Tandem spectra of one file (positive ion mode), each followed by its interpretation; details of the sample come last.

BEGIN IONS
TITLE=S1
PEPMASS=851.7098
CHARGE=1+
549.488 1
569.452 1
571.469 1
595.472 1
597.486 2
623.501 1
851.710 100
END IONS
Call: Likely formula C53H96O6 ([M+Na]+, ion C53H96NaO6+). Observed at 11.6 min. Collision energy 23.
Annotated peaks: 549.488 = C35H65O4+; 569.452 = C35H62NaO4+; 571.469 = C35H64NaO4+; 623.501 = C39H68NaO4+; 851.710 = precursor

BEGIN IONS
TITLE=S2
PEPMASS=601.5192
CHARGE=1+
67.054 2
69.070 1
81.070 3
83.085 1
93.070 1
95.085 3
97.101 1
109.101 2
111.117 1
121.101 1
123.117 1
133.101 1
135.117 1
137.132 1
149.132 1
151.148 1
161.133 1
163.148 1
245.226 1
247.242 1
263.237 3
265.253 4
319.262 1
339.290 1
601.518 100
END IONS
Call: Composition C39H69O4+; not identified further. Observed at 11.8 min. Collision energy 23.
Annotated peaks: 67.054 = C5H7+; 69.070 = C5H9+; 81.070 = C6H9+; 83.085 = C6H11+; 93.070 = C7H9+; 95.085 = C7H11+; 97.101 = C7H13+; 109.101 = C8H13+; 111.117 = C8H15+; 121.101 = C9H13+; 123.117 = C9H15+; 133.101 = C10H13+; 135.117 = C10H15+; 137.132 = C10H17+; 149.132 = C11H17+; 151.148 = C11H19+; 161.133 = C12H17+; 163.148 = C12H19+; 245.226 = C18H29+; 247.242 = C18H31+; 263.237 = C18H31O+; 265.253 = C18H33O+; 319.262 = C21H35O2+; 339.290 = C21H39O3+; 601.518 = precursor

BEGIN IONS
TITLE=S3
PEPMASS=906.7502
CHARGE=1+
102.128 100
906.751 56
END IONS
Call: Composition C56H101NNaO6+; not identified further. This ion alone may not settle the call. Observed at 11.8 min. Collision energy 23.
Annotated peaks: 102.128 = C6H16N+; 906.751 = precursor

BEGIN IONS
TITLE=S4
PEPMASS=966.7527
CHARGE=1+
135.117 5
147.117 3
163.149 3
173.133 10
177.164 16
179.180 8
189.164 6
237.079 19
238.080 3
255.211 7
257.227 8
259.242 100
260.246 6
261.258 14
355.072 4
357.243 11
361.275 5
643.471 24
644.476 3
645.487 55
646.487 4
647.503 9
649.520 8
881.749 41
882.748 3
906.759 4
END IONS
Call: triacylglycerol; TG 60:13; C63H96O6; [M+NH4]+. Observed at 12.1 min. Collision energy 23.
Annotated peaks: 135.117 = C10H15+; 173.133 = C13H17+; 177.164 = C13H21+; 179.180 = C13H23+; 189.164 = C14H21+; 237.079 = C15H11NO2+•; 255.211 = C19H27+; 257.227 = C19H29+; 259.242 = C19H31+; 261.258 = C19H33+; 357.243 = C23H33O3+; 361.275 = C23H37O3+; 643.471 = C43H63O4+; 645.487 = C43H65O4+; 647.503 = C43H67O4+; 649.520 = C43H69O4+

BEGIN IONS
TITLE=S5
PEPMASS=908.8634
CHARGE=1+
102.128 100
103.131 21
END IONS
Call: Composition C57H114NO6+; not identified further. Observed at 12.2 min. Collision energy 23.

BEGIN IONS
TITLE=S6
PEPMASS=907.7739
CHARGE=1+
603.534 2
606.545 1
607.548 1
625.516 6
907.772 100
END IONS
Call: Tentative composition C57H104NaO6+. Observed at 12.4 min. Collision energy 23.
Annotated peaks: 603.534 = C39H71O4+; 625.516 = C39H70NaO4+; 907.772 = precursor

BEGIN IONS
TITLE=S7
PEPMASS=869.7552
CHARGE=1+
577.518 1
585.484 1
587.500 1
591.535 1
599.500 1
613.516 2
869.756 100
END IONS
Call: Likely formula C54H102O6 ([M+Na]+, ion C54H102NaO6+). Observed at 12.5 min. Collision energy 23.
Annotated peaks: 585.484 = C36H66NaO4+; 587.500 = C36H68NaO4+; 591.535 = C38H71O4+; 599.500 = C37H68NaO4+; 613.516 = C38H70NaO4+; 869.756 = precursor

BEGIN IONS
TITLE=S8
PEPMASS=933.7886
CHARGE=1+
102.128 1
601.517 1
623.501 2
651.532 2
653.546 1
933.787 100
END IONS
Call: Tentative composition C59H106NaO6+. Observed at 12.5 min. Collision energy 23.
Annotated peaks: 651.532 = C41H72NaO4+; 653.546 = C41H74NaO4+; 933.787 = precursor

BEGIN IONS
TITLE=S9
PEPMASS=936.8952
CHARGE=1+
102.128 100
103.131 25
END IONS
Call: Composition C59H118NO6+; not identified further. Class: Glycerolipids. Observed at 12.6 min. Collision energy 23.

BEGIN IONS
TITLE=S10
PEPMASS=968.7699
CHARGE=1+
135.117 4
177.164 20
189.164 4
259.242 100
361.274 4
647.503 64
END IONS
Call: [M+NH4]+ of TG 60:12, C63H98O6 (rule-based lipid annotation). Observed at 12.6 min. Collision energy 23.
Annotated peaks: 177.164 = C13H21+; 259.242 = C19H31+; 361.274 = C23H37O3+; 647.503 = C43H67O4+

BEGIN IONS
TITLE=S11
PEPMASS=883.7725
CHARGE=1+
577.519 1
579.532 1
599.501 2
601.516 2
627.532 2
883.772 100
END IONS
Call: Likely formula C55H104O6 ([M+Na]+, ion C55H104NaO6+). Observed at 12.6 min. Collision energy 23.
Annotated peaks: 577.519 = C37H69O4+; 579.532 = C35H72NaO4+; 599.501 = C37H68NaO4+; 601.516 = C37H70NaO4+; 627.532 = C39H72NaO4+; 883.772 = precursor

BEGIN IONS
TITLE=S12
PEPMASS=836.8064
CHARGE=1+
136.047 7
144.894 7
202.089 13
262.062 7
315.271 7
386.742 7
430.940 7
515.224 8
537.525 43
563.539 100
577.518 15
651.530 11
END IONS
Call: Tentative composition C53H106NO5+. Observed at 12.9 min. Collision energy 23.
Annotated peaks: 537.525 = C35H69O3+; 563.539 = C37H71O3+

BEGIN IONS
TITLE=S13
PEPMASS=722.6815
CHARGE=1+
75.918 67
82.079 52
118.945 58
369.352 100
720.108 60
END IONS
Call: Level 3: CE 22:2 | C49H84O2 | [M+NH4]+. Observed at 12.9 min. Collision energy 23.
Annotated peaks: 369.352 = C27H45+

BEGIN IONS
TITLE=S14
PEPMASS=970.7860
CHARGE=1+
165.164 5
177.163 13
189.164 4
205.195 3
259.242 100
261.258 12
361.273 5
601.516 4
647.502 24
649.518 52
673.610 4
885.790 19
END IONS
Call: triacylglycerol; TG 60:11; C63H100O6; [M+NH4]+. Observed at 13.0 min. Collision energy 23.
Annotated peaks: 165.164 = C12H21+; 177.163 = C13H21+; 259.242 = C19H31+; 261.258 = C19H33+; 361.273 = C23H37O3+; 647.502 = C43H67O4+; 649.518 = C43H69O4+; 885.790 = C60H103NO3+•

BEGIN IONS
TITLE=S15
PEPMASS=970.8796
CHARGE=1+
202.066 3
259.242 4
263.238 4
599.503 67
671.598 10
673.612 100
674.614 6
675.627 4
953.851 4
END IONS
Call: [M+NH4]+ of TG 59:4, C62H112O6 (rule-based lipid annotation). Observed at 13.2 min. Collision energy 23.
Annotated peaks: 259.242 = C19H31+; 263.238 = C18H31O+; 599.503 = C39H67O4+; 671.598 = C44H79O4+; 673.612 = C44H81O4+; 675.627 = C44H83O4+; 953.851 = C62H113O6+ (NH3 lost)

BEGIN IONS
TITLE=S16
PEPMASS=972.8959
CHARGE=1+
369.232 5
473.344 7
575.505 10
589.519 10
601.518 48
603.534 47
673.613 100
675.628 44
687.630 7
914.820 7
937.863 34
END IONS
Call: Tentative composition C62H118NO6+. Observed at 13.4 min. Collision energy 23.
Annotated peaks: 575.505 = C37H67O4+; 589.519 = C38H69O4+; 601.518 = C39H69O4+; 603.534 = C39H71O4+; 673.613 = C44H81O4+; 675.628 = C44H83O4+; 687.630 = C45H83O4+

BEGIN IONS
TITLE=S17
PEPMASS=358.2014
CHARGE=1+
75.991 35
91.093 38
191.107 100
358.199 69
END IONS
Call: Composition C21H28NO4+; not identified further. Observed at 13.6 min. Collision energy 23.
Annotated peaks: 191.107 = C12H15O2+ (C9H13NO2 lost); 358.199 = precursor

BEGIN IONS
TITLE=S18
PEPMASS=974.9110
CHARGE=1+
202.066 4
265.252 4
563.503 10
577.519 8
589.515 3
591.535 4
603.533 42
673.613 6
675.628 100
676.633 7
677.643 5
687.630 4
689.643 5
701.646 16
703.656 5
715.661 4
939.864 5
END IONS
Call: triacylglycerol; TG 59:2; C62H116O6; [M+NH4]+. Observed at 13.7 min. Collision energy 23.
Annotated peaks: 563.503 = C36H67O4+; 577.519 = C37H69O4+; 603.533 = C39H71O4+; 673.613 = C44H81O4+; 675.628 = C44H83O4+; 677.643 = C44H85O4+; 687.630 = C45H83O4+; 689.643 = C45H85O4+; 701.646 = C46H85O4+; 715.661 = C47H87O4+

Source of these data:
Sample origin: Homo sapiens
MS platform: Thermo Orbitrap Exploris 240
Strain: HFF-hTERT fibroblasts
Time: 72 hours post infection
Material: cultured fibroblast cells
Treatment: HCMV infection (TB40/E-GFP)
Run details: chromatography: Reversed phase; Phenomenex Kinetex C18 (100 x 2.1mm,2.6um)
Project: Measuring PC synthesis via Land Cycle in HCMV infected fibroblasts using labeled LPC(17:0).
